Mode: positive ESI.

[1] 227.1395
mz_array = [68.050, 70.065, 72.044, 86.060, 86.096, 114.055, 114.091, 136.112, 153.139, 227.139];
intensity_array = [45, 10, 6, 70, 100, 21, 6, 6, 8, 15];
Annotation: cyclo(L-Leu-L-4-Hyp), C11H18N2O3, [M+H]+, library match (level 2). SMILES CC(C)CC1NC(=O)C2CC(O)CN2C1=O Isomers are not excluded. Compound class: Carboxylic acids and derivatives. Eluted at 7.3 min.
Annotated peaks: 68.050 = C4H6N+; 70.065 = C4H8N+; 72.044 = C3H6NO+; 86.060 = C4H8NO+; 86.096 = C5H12N+; 114.055 = C5H8NO2+; 114.091 = C6H12NO+; 136.112 = C9H14N+ (loss of C2H5NO3); 153.139 = C9H17N2+ (loss of C2H2O3); 227.139 = C11H19N2O3+ (precursor)

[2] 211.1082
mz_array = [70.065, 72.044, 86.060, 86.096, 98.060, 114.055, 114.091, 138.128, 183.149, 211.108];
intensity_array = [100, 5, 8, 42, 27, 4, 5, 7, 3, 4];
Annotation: Ion C10H15N2O3+, likely [M+H]+ of C10H14N2O3; structure open. Likely class: Carboxylic acids and derivatives. Eluted at 7.2 min.
Candidates for C10H14N2O3 [M+H]+, with the chance of each: Cyclic-Pro-hyp, O=C1C2CC(O)CN2C(=O)C2CCCN12 0.35; other 0.65
Annotated peaks: 70.065 = C4H8N+; 72.044 = C3H6NO+; 86.060 = C4H8NO+; 86.096 = C5H12N+; 98.060 = C5H8NO+; 114.091 = C6H12NO+ (loss of C4H3NO2); 211.108 = C10H15N2O3+ (precursor)

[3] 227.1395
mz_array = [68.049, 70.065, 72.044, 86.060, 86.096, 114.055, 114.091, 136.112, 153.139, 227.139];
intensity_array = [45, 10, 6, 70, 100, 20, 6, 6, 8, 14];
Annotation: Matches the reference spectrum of cyclo(L-Leu-L-4-Hyp). Formula C11H18N2O3, ion [M+H]+, structure CC(C)CC1NC(=O)C2CC(O)CN2C1=O. No standard was run, so an isomer is possible. Class: Carboxylic acids and derivatives. Eluted at 7.0 min.
Annotated peaks: 68.049 = C4H6N+; 70.065 = C4H8N+; 72.044 = C3H6NO+; 86.060 = C4H8NO+; 86.096 = C5H12N+; 114.055 = C5H8NO2+; 114.091 = C6H12NO+; 136.112 = C9H14N+ (loss of C2H5NO3); 153.139 = C9H17N2+ (loss of C2H2O3); 227.139 = C11H19N2O3+ (precursor)

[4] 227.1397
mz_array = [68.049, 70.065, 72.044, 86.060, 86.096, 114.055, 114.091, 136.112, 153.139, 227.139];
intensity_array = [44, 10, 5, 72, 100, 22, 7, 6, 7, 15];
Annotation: [M+H]+, C11H18N2O3, CC(C)CC1NC(=O)C2CC(O)CN2C1=O, cyclo(L-Leu-L-4-Hyp) [level 2] Isomers are not excluded. Class: Carboxylic acids and derivatives. Eluted at 7.3 min.
Annotated peaks: 68.049 = C4H6N+; 70.065 = C4H8N+; 72.044 = C3H6NO+; 86.060 = C4H8NO+; 86.096 = C5H12N+; 114.055 = C5H8NO2+; 114.091 = C6H12NO+; 136.112 = C9H14N+ (loss of C2H5NO3); 153.139 = C9H17N2+ (loss of C2H2O3); 227.139 = C11H19N2O3+ (precursor)

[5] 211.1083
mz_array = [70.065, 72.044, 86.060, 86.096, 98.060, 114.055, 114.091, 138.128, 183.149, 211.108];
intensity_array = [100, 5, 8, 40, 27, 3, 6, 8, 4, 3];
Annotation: Ion C10H15N2O3+, likely [M+H]+ of C10H14N2O3; structure open. Likely class: Carboxylic acids and derivatives. Eluted at 7.1 min.
Candidates for C10H14N2O3 [M+H]+, with the chance of each: Cyclic-Pro-hyp, O=C1C2CC(O)CN2C(=O)C2CCCN12 0.35; other 0.65
Annotated peaks: 70.065 = C4H8N+; 72.044 = C3H6NO+; 86.060 = C4H8NO+; 86.096 = C5H12N+; 98.060 = C5H8NO+; 114.091 = C6H12NO+ (loss of C4H3NO2); 211.108 = C10H15N2O3+ (precursor)

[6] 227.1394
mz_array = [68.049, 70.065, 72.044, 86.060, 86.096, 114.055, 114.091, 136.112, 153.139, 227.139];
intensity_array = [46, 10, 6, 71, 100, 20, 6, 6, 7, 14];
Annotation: Level 2: cyclo(L-Leu-L-4-Hyp) | C11H18N2O3 | [M+H]+ | CC(C)CC1NC(=O)C2CC(O)CN2C1=O No standard was run, so an isomer is possible. Class: Organic acids and derivatives / Carboxylic acids and derivatives. Eluted at 7.1 min.
Annotated peaks: 68.049 = C4H6N+; 70.065 = C4H8N+; 72.044 = C3H6NO+; 86.060 = C4H8NO+; 86.096 = C5H12N+; 114.055 = C5H8NO2+; 114.091 = C6H12NO+; 136.112 = C9H14N+ (loss of C2H5NO3); 153.139 = C9H17N2+ (loss of C2H2O3); 227.139 = C11H19N2O3+ (precursor)

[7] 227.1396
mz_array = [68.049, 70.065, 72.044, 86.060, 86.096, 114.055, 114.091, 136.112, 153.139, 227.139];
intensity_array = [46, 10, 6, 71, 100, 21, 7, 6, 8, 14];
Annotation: Level 2: cyclo(L-Leu-L-4-Hyp) | C11H18N2O3 | [M+H]+ | CC(C)CC1NC(=O)C2CC(O)CN2C1=O A positional isomer or stereoisomer could give the same spectrum. Compound class: Organic acids and derivatives > Carboxylic acids and derivatives. Eluted at 6.9 min.
Annotated peaks: 68.049 = C4H6N+; 70.065 = C4H8N+; 72.044 = C3H6NO+; 86.060 = C4H8NO+; 86.096 = C5H12N+; 114.055 = C5H8NO2+; 114.091 = C6H12NO+; 136.112 = C9H14N+ (loss of C2H5NO3); 153.139 = C9H17N2+ (loss of C2H2O3); 227.139 = C11H19N2O3+ (precursor)

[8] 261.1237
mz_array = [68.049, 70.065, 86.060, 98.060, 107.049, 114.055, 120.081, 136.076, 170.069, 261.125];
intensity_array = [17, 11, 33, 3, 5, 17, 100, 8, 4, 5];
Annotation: Ion C14H17N2O3+, likely [M+H]+ of C14H16N2O3; structure open. Likely class: Carboxylic acids and derivatives. Eluted at 7.5 min.
Candidates for C14H16N2O3 [M+H]+, with the chance of each: cyclo(Phe-4-Hyp), O=C1C(Cc2ccccc2)N=C(O)C2CC(O)CN12 0.30; cyclo(tyrosyl-prolyl), O=C1NC(Cc2ccc(O)cc2)C(=O)N2CCCC12 0.27; cyclo(-L-Phe-D-6-Hyp), O=C1C(Cc2ccccc2)N=C(O)C2(O)CCCN12 0.09; O=C1NC(Cc2ccccc2)C(=O)N2CCC(O)C12 0.03; other 0.31
Annotated peaks: 68.049 = C4H6N+; 70.065 = C4H8N+; 86.060 = C4H8NO+; 107.049 = C7H7O+; 114.055 = C5H8NO2+; 120.081 = C8H10N+; 136.076 = C8H10NO+; 261.125 = C14H17N2O3+ (precursor)

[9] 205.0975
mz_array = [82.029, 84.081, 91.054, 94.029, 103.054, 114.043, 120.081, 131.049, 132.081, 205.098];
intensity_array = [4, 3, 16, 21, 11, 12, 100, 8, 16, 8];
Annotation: Ion C11H13N2O2+, likely [M+H]+ of C11H12N2O2; structure open. Likely class: Carboxylic acids and derivatives. Eluted at 7.1 min.
Candidates for C11H12N2O2 [M+H]+, with the chance of each: O=C1CNC(=O)C(Cc2ccccc2)N1 0.34; other 0.66
Annotated peaks: 91.054 = C7H7+; 94.029 = C5H4NO+; 103.054 = C8H7+; 120.081 = C8H10N+ (loss of C3H3NO2); 131.049 = C9H7O+ (loss of C2H6N2O); 132.081 = C9H10N+ (loss of C2H3NO2); 205.098 = C11H13N2O2+ (precursor)

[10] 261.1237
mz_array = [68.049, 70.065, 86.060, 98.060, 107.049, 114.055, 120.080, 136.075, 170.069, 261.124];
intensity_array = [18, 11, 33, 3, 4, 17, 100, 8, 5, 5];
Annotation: Ion C14H17N2O3+, likely [M+H]+ of C14H16N2O3; structure open. Likely class: Carboxylic acids and derivatives. Eluted at 7.0 min.
Candidates for C14H16N2O3 [M+H]+, with the chance of each: cyclo(Phe-4-Hyp), O=C1C(Cc2ccccc2)N=C(O)C2CC(O)CN12 0.30; cyclo(tyrosyl-prolyl), O=C1NC(Cc2ccc(O)cc2)C(=O)N2CCCC12 0.27; cyclo(-L-Phe-D-6-Hyp), O=C1C(Cc2ccccc2)N=C(O)C2(O)CCCN12 0.09; O=C1NC(Cc2ccccc2)C(=O)N2CCC(O)C12 0.03; other 0.31
Annotated peaks: 68.049 = C4H6N+; 70.065 = C4H8N+; 86.060 = C4H8NO+; 107.049 = C7H7O+; 114.055 = C5H8NO2+; 120.080 = C8H10N+; 136.075 = C8H10NO+; 261.124 = C14H17N2O3+ (precursor)

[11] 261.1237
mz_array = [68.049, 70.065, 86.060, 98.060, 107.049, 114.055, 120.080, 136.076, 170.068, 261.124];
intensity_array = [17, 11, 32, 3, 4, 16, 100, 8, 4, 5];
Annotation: Ion C14H17N2O3+, likely [M+H]+ of C14H16N2O3; structure open. Likely class: Carboxylic acids and derivatives. Eluted at 7.3 min.
Candidates for C14H16N2O3 [M+H]+, with the chance of each: cyclo(Phe-4-Hyp), O=C1C(Cc2ccccc2)N=C(O)C2CC(O)CN12 0.30; cyclo(tyrosyl-prolyl), O=C1NC(Cc2ccc(O)cc2)C(=O)N2CCCC12 0.27; cyclo(-L-Phe-D-6-Hyp), O=C1C(Cc2ccccc2)N=C(O)C2(O)CCCN12 0.09; O=C1NC(Cc2ccccc2)C(=O)N2CCC(O)C12 0.03; other 0.31
Annotated peaks: 68.049 = C4H6N+; 70.065 = C4H8N+; 86.060 = C4H8NO+; 107.049 = C7H7O+; 114.055 = C5H8NO2+; 120.080 = C8H10N+; 136.076 = C8H10NO+; 261.124 = C14H17N2O3+ (precursor)

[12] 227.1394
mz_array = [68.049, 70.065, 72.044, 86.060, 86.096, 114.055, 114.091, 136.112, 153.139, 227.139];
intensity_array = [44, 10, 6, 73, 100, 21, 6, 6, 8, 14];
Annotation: Neutral formula C11H18N2O3 ([M+H]+); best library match cyclo(L-Leu-L-4-Hyp), SMILES CC(C)CC1NC(=O)C2CC(O)CN2C1=O. Stereochemistry is not determined. (Carboxylic acids and derivatives). Eluted at 7.5 min.
Annotated peaks: 68.049 = C4H6N+; 70.065 = C4H8N+; 72.044 = C3H6NO+; 86.060 = C4H8NO+; 86.096 = C5H12N+; 114.055 = C5H8NO2+; 114.091 = C6H12NO+; 136.112 = C9H14N+ (loss of C2H5NO3); 153.139 = C9H17N2+ (loss of C2H2O3); 227.139 = C11H19N2O3+ (precursor)

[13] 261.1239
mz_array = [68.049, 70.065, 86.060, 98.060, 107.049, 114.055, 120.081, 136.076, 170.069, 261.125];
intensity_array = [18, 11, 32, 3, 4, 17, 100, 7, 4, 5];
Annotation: Ion C14H17N2O3+, likely [M+H]+ of C14H16N2O3; structure open. Likely class: Carboxylic acids and derivatives. Eluted at 6.9 min.
Candidates for C14H16N2O3 [M+H]+, with the chance of each: cyclo(Phe-4-Hyp), O=C1C(Cc2ccccc2)N=C(O)C2CC(O)CN12 0.30; cyclo(tyrosyl-prolyl), O=C1NC(Cc2ccc(O)cc2)C(=O)N2CCCC12 0.27; cyclo(-L-Phe-D-6-Hyp), O=C1C(Cc2ccccc2)N=C(O)C2(O)CCCN12 0.09; O=C1NC(Cc2ccccc2)C(=O)N2CCC(O)C12 0.03; other 0.31
Annotated peaks: 68.049 = C4H6N+; 70.065 = C4H8N+; 86.060 = C4H8NO+; 107.049 = C7H7O+; 114.055 = C5H8NO2+; 120.081 = C8H10N+; 136.076 = C8H10NO+; 261.125 = C14H17N2O3+ (precursor)

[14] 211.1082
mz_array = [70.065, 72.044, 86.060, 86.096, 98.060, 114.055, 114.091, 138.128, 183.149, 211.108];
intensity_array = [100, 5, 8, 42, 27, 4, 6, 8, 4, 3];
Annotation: Ion C10H15N2O3+, likely [M+H]+ of C10H14N2O3; structure open. Likely class: Carboxylic acids and derivatives. Eluted at 7.2 min.
Candidates for C10H14N2O3 [M+H]+, with the chance of each: Cyclic-Pro-hyp, O=C1C2CC(O)CN2C(=O)C2CCCN12 0.35; other 0.65
Annotated peaks: 70.065 = C4H8N+; 72.044 = C3H6NO+; 86.060 = C4H8NO+; 86.096 = C5H12N+; 98.060 = C5H8NO+; 114.091 = C6H12NO+ (loss of C4H3NO2); 211.108 = C10H15N2O3+ (precursor)

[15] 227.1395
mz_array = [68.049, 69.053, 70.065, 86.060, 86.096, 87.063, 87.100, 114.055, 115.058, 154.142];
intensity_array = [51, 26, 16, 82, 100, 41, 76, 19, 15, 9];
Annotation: Ion C11H19N2O3+, likely [M+H]+ of C11H18N2O3; structure open. Likely class: Carboxylic acids and derivatives. Eluted at 7.0 min.
Candidates for C11H18N2O3 [M+H]+, with the chance of each: CC(C)CC1NC(=O)C2C(O)CCN2C1=O 0.09; CC(C)CC1N=C(O)C2CCC(O)N2C1=O 0.07; cyclo(2-Hydroxy-Pro-Leu), CC(C)CC1NC(=O)C2(O)CCCN2C1=O 0.04; cyclo(L-Leu-L-4-Hyp), CC(C)CC1NC(=O)C2CC(O)CN2C1=O 0.03; other 0.77
Annotated peaks: 68.049 = C4H6N+; 70.065 = C4H8N+; 86.060 = C4H8NO+; 86.096 = C5H12N+; 114.055 = C5H8NO2+

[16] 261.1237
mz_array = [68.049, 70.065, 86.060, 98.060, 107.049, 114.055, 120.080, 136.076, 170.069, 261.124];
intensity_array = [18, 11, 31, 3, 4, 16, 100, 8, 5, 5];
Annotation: Ion C14H17N2O3+, likely [M+H]+ of C14H16N2O3; structure open. Likely class: Carboxylic acids and derivatives. Eluted at 7.0 min.
Candidates for C14H16N2O3 [M+H]+, with the chance of each: cyclo(Phe-4-Hyp), O=C1C(Cc2ccccc2)N=C(O)C2CC(O)CN12 0.30; cyclo(tyrosyl-prolyl), O=C1NC(Cc2ccc(O)cc2)C(=O)N2CCCC12 0.27; cyclo(-L-Phe-D-6-Hyp), O=C1C(Cc2ccccc2)N=C(O)C2(O)CCCN12 0.09; O=C1NC(Cc2ccccc2)C(=O)N2CCC(O)C12 0.03; other 0.31
Annotated peaks: 68.049 = C4H6N+; 70.065 = C4H8N+; 86.060 = C4H8NO+; 107.049 = C7H7O+; 114.055 = C5H8NO2+; 120.080 = C8H10N+; 136.076 = C8H10NO+; 261.124 = C14H17N2O3+ (precursor)

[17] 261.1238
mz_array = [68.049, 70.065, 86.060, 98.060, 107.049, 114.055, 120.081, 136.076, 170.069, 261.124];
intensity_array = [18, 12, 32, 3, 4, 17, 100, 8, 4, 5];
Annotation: Ion C14H17N2O3+, likely [M+H]+ of C14H16N2O3; structure open. Likely class: Carboxylic acids and derivatives. Eluted at 7.3 min.
Candidates for C14H16N2O3 [M+H]+, with the chance of each: cyclo(Phe-4-Hyp), O=C1C(Cc2ccccc2)N=C(O)C2CC(O)CN12 0.30; cyclo(tyrosyl-prolyl), O=C1NC(Cc2ccc(O)cc2)C(=O)N2CCCC12 0.27; cyclo(-L-Phe-D-6-Hyp), O=C1C(Cc2ccccc2)N=C(O)C2(O)CCCN12 0.09; O=C1NC(Cc2ccccc2)C(=O)N2CCC(O)C12 0.03; other 0.31
Annotated peaks: 68.049 = C4H6N+; 70.065 = C4H8N+; 86.060 = C4H8NO+; 107.049 = C7H7O+; 114.055 = C5H8NO2+; 120.081 = C8H10N+; 136.076 = C8H10NO+; 261.124 = C14H17N2O3+ (precursor)

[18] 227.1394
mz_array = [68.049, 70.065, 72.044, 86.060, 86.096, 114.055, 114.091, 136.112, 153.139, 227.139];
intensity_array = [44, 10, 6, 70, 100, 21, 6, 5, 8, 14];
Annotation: Neutral formula C11H18N2O3 ([M+H]+); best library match cyclo(L-Leu-L-4-Hyp), SMILES CC(C)CC1NC(=O)C2CC(O)CN2C1=O. A positional isomer or stereoisomer could give the same spectrum. Class: Organic acids and derivatives > Carboxylic acids and derivatives. Eluted at 7.2 min.
Annotated peaks: 68.049 = C4H6N+; 70.065 = C4H8N+; 72.044 = C3H6NO+; 86.060 = C4H8NO+; 86.096 = C5H12N+; 114.055 = C5H8NO2+; 114.091 = C6H12NO+; 136.112 = C9H14N+ (loss of C2H5NO3); 153.139 = C9H17N2+ (loss of C2H2O3); 227.139 = C11H19N2O3+ (precursor)

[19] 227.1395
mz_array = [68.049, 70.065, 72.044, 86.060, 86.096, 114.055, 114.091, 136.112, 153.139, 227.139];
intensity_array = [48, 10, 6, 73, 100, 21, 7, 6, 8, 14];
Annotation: [M+H]+, C11H18N2O3, CC(C)CC1NC(=O)C2CC(O)CN2C1=O, cyclo(L-Leu-L-4-Hyp) [level 2] Stereochemistry is not determined. (Carboxylic acids and derivatives). Eluted at 7.5 min.
Annotated peaks: 68.049 = C4H6N+; 70.065 = C4H8N+; 72.044 = C3H6NO+; 86.060 = C4H8NO+; 86.096 = C5H12N+; 114.055 = C5H8NO2+; 114.091 = C6H12NO+; 136.112 = C9H14N+ (loss of C2H5NO3); 153.139 = C9H17N2+ (loss of C2H2O3); 227.139 = C11H19N2O3+ (precursor)

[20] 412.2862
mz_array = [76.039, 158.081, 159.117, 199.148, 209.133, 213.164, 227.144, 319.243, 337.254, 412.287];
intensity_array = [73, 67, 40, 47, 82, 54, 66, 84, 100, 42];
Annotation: Ion formula C26H38NO3+; adduct and structure open. Likely class: Steroids and steroid derivatives. Possibly formed in the source. Eluted at 7.4 min.
Annotated peaks: 76.039 = C2H6NO2+; 158.081 = C7H12NO3+; 159.117 = C12H15+; 199.148 = C15H19+; 209.133 = C16H17+; 213.164 = C16H21+; 227.144 = C16H19O+; 337.254 = C24H33O+ (loss of C2H5NO2); 412.287 = C26H38NO3+ (precursor)

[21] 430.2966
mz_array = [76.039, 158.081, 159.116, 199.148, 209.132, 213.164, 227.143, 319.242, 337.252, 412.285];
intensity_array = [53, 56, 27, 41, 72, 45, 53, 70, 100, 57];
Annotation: glycocholic acid, C26H43NO6, [M+H-2H2O]+, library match (level 2). SMILES C1CC2(C)C(CC1O)CC(O)C1C2CC(O)C2(C)C(C(C)CCC(=O)NCC(=O)O)CCC12. Belongs to Lipids and lipid-like molecules / Steroids and steroid derivatives. Eluted at 7.4 min.
Annotated peaks: 76.039 = C2H6NO2+; 158.081 = C7H12NO3+ (piece *C(C)CCC(=O)NCC(=O)O); 159.116 = C12H15+; 199.148 = C15H19+; 209.132 = C16H17+; 213.164 = C16H21+; 227.143 = C16H19O+; 319.242 = C24H31+; 337.252 = C24H33O+ (loss of C2H7NO3); 412.285 = C26H38NO3+ (loss of H2O)

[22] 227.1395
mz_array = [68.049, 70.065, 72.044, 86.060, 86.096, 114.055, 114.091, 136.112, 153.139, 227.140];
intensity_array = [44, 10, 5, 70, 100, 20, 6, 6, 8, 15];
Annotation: Level 2: cyclo(L-Leu-L-4-Hyp) | C11H18N2O3 | [M+H]+ | O=C1C(CC(C)C)NC(=O)C2CC(O)CN12 No standard was run, so an isomer is possible. (Carboxylic acids and derivatives). Eluted at 7.2 min.
Annotated peaks: 68.049 = C4H6N+; 70.065 = C4H8N+; 72.044 = C3H6NO+; 86.060 = C4H8NO+; 86.096 = C5H12N+; 114.055 = C5H8NO2+; 114.091 = C6H12NO+; 136.112 = C9H14N+ (loss of C2H5NO3); 153.139 = C9H17N2+ (loss of C2H2O3); 227.140 = C11H19N2O3+ (precursor)

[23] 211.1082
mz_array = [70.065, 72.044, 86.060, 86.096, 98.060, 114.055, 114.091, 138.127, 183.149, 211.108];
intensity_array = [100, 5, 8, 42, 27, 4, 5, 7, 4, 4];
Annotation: Ion C10H15N2O3+, likely [M+H]+ of C10H14N2O3; structure open. Likely class: Carboxylic acids and derivatives. Eluted at 7.5 min.
Candidates for C10H14N2O3 [M+H]+, with the chance of each: Cyclic-Pro-hyp, O=C1C2CC(O)CN2C(=O)C2CCCN12 0.35; other 0.65
Annotated peaks: 70.065 = C4H8N+; 72.044 = C3H6NO+; 86.060 = C4H8NO+; 86.096 = C5H12N+; 98.060 = C5H8NO+; 114.091 = C6H12NO+ (loss of C4H3NO2); 211.108 = C10H15N2O3+ (precursor)

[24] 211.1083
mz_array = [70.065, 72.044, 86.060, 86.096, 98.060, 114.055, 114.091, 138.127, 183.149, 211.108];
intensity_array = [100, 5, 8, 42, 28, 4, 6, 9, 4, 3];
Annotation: Ion C10H15N2O3+, likely [M+H]+ of C10H14N2O3; structure open. Likely class: Carboxylic acids and derivatives. Eluted at 7.3 min.
Candidates for C10H14N2O3 [M+H]+, with the chance of each: Cyclic-Pro-hyp, O=C1C2CC(O)CN2C(=O)C2CCCN12 0.35; other 0.65
Annotated peaks: 70.065 = C4H8N+; 72.044 = C3H6NO+; 86.060 = C4H8NO+; 86.096 = C5H12N+; 98.060 = C5H8NO+; 114.091 = C6H12NO+ (loss of C4H3NO2); 211.108 = C10H15N2O3+ (precursor)

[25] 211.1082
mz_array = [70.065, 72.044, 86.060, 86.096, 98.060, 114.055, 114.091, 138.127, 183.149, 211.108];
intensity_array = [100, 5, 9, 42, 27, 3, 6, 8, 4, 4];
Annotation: Ion C10H15N2O3+, likely [M+H]+ of C10H14N2O3; structure open. Likely class: Carboxylic acids and derivatives. Eluted at 7.3 min.
Candidates for C10H14N2O3 [M+H]+, with the chance of each: Cyclic-Pro-hyp, O=C1C2CC(O)CN2C(=O)C2CCCN12 0.35; other 0.65
Annotated peaks: 70.065 = C4H8N+; 72.044 = C3H6NO+; 86.060 = C4H8NO+; 86.096 = C5H12N+; 98.060 = C5H8NO+; 114.091 = C6H12NO+ (loss of C4H3NO2); 211.108 = C10H15N2O3+ (precursor)

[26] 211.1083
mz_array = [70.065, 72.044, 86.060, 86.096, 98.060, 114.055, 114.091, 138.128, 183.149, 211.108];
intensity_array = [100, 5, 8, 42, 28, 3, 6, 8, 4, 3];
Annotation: Ion C10H15N2O3+, likely [M+H]+ of C10H14N2O3; structure open. Likely class: Carboxylic acids and derivatives. Eluted at 7.0 min.
Candidates for C10H14N2O3 [M+H]+, with the chance of each: Cyclic-Pro-hyp, O=C1C2CC(O)CN2C(=O)C2CCCN12 0.35; other 0.65
Annotated peaks: 70.065 = C4H8N+; 72.044 = C3H6NO+; 86.060 = C4H8NO+; 86.096 = C5H12N+; 98.060 = C5H8NO+; 114.091 = C6H12NO+ (loss of C4H3NO2); 211.108 = C10H15N2O3+ (precursor)

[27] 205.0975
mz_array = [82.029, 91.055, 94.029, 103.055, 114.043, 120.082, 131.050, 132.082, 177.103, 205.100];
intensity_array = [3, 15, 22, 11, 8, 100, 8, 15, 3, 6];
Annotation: Ion C11H13N2O2+, likely [M+H]+ of C11H12N2O2; structure open. Likely class: Carboxylic acids and derivatives. Eluted at 6.9 min.
Candidates for C11H12N2O2 [M+H]+, with the chance of each: O=C1CNC(=O)C(Cc2ccccc2)N1 0.34; other 0.66
Annotated peaks: 91.055 = C7H7+; 94.029 = C5H4NO+; 103.055 = C8H7+; 120.082 = C8H10N+ (loss of C3H3NO2); 131.050 = C9H7O+ (loss of C2H6N2O); 132.082 = C9H10N+ (loss of C2H3NO2); 205.100 = C11H13N2O2+ (precursor)

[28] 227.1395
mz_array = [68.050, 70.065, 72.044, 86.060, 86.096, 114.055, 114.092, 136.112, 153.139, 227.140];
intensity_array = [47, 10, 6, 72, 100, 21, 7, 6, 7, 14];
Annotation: Neutral formula C11H18N2O3 ([M+H]+); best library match cyclo(L-Leu-L-4-Hyp), SMILES CC(C)CC1NC(=O)C2CC(O)CN2C1=O. No standard was run, so an isomer is possible. (Carboxylic acids and derivatives). Eluted at 7.4 min.
Annotated peaks: 68.050 = C4H6N+; 70.065 = C4H8N+; 72.044 = C3H6NO+; 86.060 = C4H8NO+; 86.096 = C5H12N+; 114.055 = C5H8NO2+; 114.092 = C6H12NO+; 136.112 = C9H14N+ (loss of C2H5NO3); 153.139 = C9H17N2+ (loss of C2H2O3); 227.140 = C11H19N2O3+ (precursor)

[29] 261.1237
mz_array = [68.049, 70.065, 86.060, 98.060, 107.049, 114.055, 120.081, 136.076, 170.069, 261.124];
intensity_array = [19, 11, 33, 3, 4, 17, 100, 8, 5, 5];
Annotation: Ion C14H17N2O3+, likely [M+H]+ of C14H16N2O3; structure open. Likely class: Carboxylic acids and derivatives. Eluted at 7.5 min.
Candidates for C14H16N2O3 [M+H]+, with the chance of each: cyclo(Phe-4-Hyp), O=C1C(Cc2ccccc2)N=C(O)C2CC(O)CN12 0.30; cyclo(tyrosyl-prolyl), O=C1NC(Cc2ccc(O)cc2)C(=O)N2CCCC12 0.27; cyclo(-L-Phe-D-6-Hyp), O=C1C(Cc2ccccc2)N=C(O)C2(O)CCCN12 0.09; O=C1NC(Cc2ccccc2)C(=O)N2CCC(O)C12 0.03; other 0.31
Annotated peaks: 68.049 = C4H6N+; 70.065 = C4H8N+; 86.060 = C4H8NO+; 114.055 = C5H8NO2+; 120.081 = C8H10N+; 136.076 = C8H10NO+; 261.124 = C14H17N2O3+ (precursor)

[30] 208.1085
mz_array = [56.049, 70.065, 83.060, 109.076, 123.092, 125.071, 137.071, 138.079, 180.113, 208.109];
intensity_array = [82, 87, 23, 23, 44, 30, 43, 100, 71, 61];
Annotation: Best ion formula, uncertain: C10H14N3O2+. Eluted at 7.5 min.
Annotated peaks: 56.049 = C3H6N+; 70.065 = C4H8N+; 83.060 = C4H7N2+; 109.076 = C6H9N2+ (loss of C4H5NO2); 123.092 = C7H11N2+ (loss of C3H3NO2); 125.071 = C6H9N2O+ (loss of C4H5NO); 137.071 = C7H9N2O+ (loss of C3H5NO); 138.079 = C7H10N2O+•; 180.113 = C9H14N3O+ (loss of CO); 208.109 = C10H14N3O2+ (precursor)

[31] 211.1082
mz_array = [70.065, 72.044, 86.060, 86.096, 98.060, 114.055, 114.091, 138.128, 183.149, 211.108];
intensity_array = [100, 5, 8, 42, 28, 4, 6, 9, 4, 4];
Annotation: Ion C10H15N2O3+, likely [M+H]+ of C10H14N2O3; structure open. Likely class: Carboxylic acids and derivatives. Eluted at 6.9 min.
Candidates for C10H14N2O3 [M+H]+, with the chance of each: Cyclic-Pro-hyp, O=C1C2CC(O)CN2C(=O)C2CCCN12 0.35; other 0.65
Annotated peaks: 70.065 = C4H8N+; 72.044 = C3H6NO+; 86.060 = C4H8NO+; 86.096 = C5H12N+; 98.060 = C5H8NO+; 114.091 = C6H12NO+ (loss of C4H3NO2); 211.108 = C10H15N2O3+ (precursor)

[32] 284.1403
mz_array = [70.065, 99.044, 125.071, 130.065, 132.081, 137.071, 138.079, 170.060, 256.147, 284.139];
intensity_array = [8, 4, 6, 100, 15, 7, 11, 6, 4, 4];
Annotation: Level 3: C16H17N3O2 | [M+H]+ | cyclo(L-Trp-L-Pro) or isomer | O=C1NC(Cc2c[nH]c3ccccc23)C(=O)N2CCCC12. Class: Organic acids and derivatives > Carboxylic acids and derivatives. Eluted at 7.3 min.
Annotated peaks: 70.065 = C4H8N+; 125.071 = C6H9N2O+; 130.065 = C9H8N+; 132.081 = C9H10N+; 170.060 = C11H8NO+; 284.139 = C16H18N3O2+ (precursor)

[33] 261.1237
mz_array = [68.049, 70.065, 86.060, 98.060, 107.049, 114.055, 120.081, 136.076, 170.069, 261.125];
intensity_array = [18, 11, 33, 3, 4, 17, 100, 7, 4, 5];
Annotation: Ion C14H17N2O3+, likely [M+H]+ of C14H16N2O3; structure open. Likely class: Carboxylic acids and derivatives. Eluted at 7.1 min.
Candidates for C14H16N2O3 [M+H]+, with the chance of each: cyclo(Phe-4-Hyp), O=C1C(Cc2ccccc2)N=C(O)C2CC(O)CN12 0.30; cyclo(tyrosyl-prolyl), O=C1NC(Cc2ccc(O)cc2)C(=O)N2CCCC12 0.27; cyclo(-L-Phe-D-6-Hyp), O=C1C(Cc2ccccc2)N=C(O)C2(O)CCCN12 0.09; O=C1NC(Cc2ccccc2)C(=O)N2CCC(O)C12 0.03; other 0.31
Annotated peaks: 68.049 = C4H6N+; 70.065 = C4H8N+; 86.060 = C4H8NO+; 114.055 = C5H8NO2+; 120.081 = C8H10N+; 136.076 = C8H10NO+; 261.125 = C14H17N2O3+ (precursor)

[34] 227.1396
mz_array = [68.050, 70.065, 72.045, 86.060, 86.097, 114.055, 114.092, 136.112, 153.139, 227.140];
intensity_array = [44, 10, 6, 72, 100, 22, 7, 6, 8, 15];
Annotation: Putatively cyclo(L-Leu-L-4-Hyp) (C11H18N2O3, [M+H]+): CC(C)CC1NC(=O)C2CC(O)CN2C1=O No standard was run, so an isomer is possible. Class: Carboxylic acids and derivatives. Eluted at 6.9 min.
Annotated peaks: 68.050 = C4H6N+; 70.065 = C4H8N+; 72.045 = C3H6NO+; 86.060 = C4H8NO+; 86.097 = C5H12N+; 114.055 = C5H8NO2+; 114.092 = C6H12NO+; 136.112 = C9H14N+ (loss of C2H5NO3); 153.139 = C9H17N2+ (loss of C2H2O3); 227.140 = C11H19N2O3+ (precursor)

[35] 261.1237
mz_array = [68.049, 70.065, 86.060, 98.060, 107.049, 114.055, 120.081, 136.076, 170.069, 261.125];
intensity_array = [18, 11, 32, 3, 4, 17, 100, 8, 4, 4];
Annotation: Ion C14H17N2O3+, likely [M+H]+ of C14H16N2O3; structure open. Likely class: Carboxylic acids and derivatives. Eluted at 7.2 min.
Candidates for C14H16N2O3 [M+H]+, with the chance of each: cyclo(Phe-4-Hyp), O=C1C(Cc2ccccc2)N=C(O)C2CC(O)CN12 0.30; cyclo(tyrosyl-prolyl), O=C1NC(Cc2ccc(O)cc2)C(=O)N2CCCC12 0.27; cyclo(-L-Phe-D-6-Hyp), O=C1C(Cc2ccccc2)N=C(O)C2(O)CCCN12 0.09; O=C1NC(Cc2ccccc2)C(=O)N2CCC(O)C12 0.03; other 0.31
Annotated peaks: 68.049 = C4H6N+; 70.065 = C4H8N+; 86.060 = C4H8NO+; 107.049 = C7H7O+; 114.055 = C5H8NO2+; 120.081 = C8H10N+; 136.076 = C8H10NO+; 261.125 = C14H17N2O3+ (precursor)

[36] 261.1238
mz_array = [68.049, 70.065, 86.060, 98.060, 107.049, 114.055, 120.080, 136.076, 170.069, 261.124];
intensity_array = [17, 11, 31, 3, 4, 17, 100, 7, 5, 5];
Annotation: Ion C14H17N2O3+, likely [M+H]+ of C14H16N2O3; structure open. Likely class: Carboxylic acids and derivatives. Eluted at 6.9 min.
Candidates for C14H16N2O3 [M+H]+, with the chance of each: cyclo(Phe-4-Hyp), O=C1C(Cc2ccccc2)N=C(O)C2CC(O)CN12 0.30; cyclo(tyrosyl-prolyl), O=C1NC(Cc2ccc(O)cc2)C(=O)N2CCCC12 0.27; cyclo(-L-Phe-D-6-Hyp), O=C1C(Cc2ccccc2)N=C(O)C2(O)CCCN12 0.09; O=C1NC(Cc2ccccc2)C(=O)N2CCC(O)C12 0.03; other 0.31
Annotated peaks: 68.049 = C4H6N+; 70.065 = C4H8N+; 86.060 = C4H8NO+; 107.049 = C7H7O+; 114.055 = C5H8NO2+; 120.080 = C8H10N+; 136.076 = C8H10NO+; 261.124 = C14H17N2O3+ (precursor)

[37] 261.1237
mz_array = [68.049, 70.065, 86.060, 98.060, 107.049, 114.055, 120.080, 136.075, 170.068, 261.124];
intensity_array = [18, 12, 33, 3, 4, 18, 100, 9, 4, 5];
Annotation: Ion C14H17N2O3+, likely [M+H]+ of C14H16N2O3; structure open. Likely class: Carboxylic acids and derivatives. Eluted at 7.4 min.
Candidates for C14H16N2O3 [M+H]+, with the chance of each: cyclo(Phe-4-Hyp), O=C1C(Cc2ccccc2)N=C(O)C2CC(O)CN12 0.30; cyclo(tyrosyl-prolyl), O=C1NC(Cc2ccc(O)cc2)C(=O)N2CCCC12 0.27; cyclo(-L-Phe-D-6-Hyp), O=C1C(Cc2ccccc2)N=C(O)C2(O)CCCN12 0.09; O=C1NC(Cc2ccccc2)C(=O)N2CCC(O)C12 0.03; other 0.31
Annotated peaks: 68.049 = C4H6N+; 70.065 = C4H8N+; 86.060 = C4H8NO+; 107.049 = C7H7O+; 114.055 = C5H8NO2+; 120.080 = C8H10N+; 136.075 = C8H10NO+; 261.124 = C14H17N2O3+ (precursor)

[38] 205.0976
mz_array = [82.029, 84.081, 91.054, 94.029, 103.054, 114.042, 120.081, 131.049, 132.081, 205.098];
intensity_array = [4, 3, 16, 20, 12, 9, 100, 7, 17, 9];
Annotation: Ion C11H13N2O2+, likely [M+H]+ of C11H12N2O2; structure open. Likely class: Carboxylic acids and derivatives. Eluted at 7.5 min.
Candidates for C11H12N2O2 [M+H]+, with the chance of each: O=C1CNC(=O)C(Cc2ccccc2)N1 0.34; other 0.66
Annotated peaks: 82.029 = C4H4NO+; 91.054 = C7H7+; 94.029 = C5H4NO+; 103.054 = C8H7+; 120.081 = C8H10N+ (loss of C3H3NO2); 131.049 = C9H7O+ (loss of C2H6N2O); 132.081 = C9H10N+ (loss of C2H3NO2); 205.098 = C11H13N2O2+ (precursor)

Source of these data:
Mass spectrometer: Orbitrap ID-X
Sample metadata: run type: blank; method: Orbitrap ID-X LC-MS/MS
Title: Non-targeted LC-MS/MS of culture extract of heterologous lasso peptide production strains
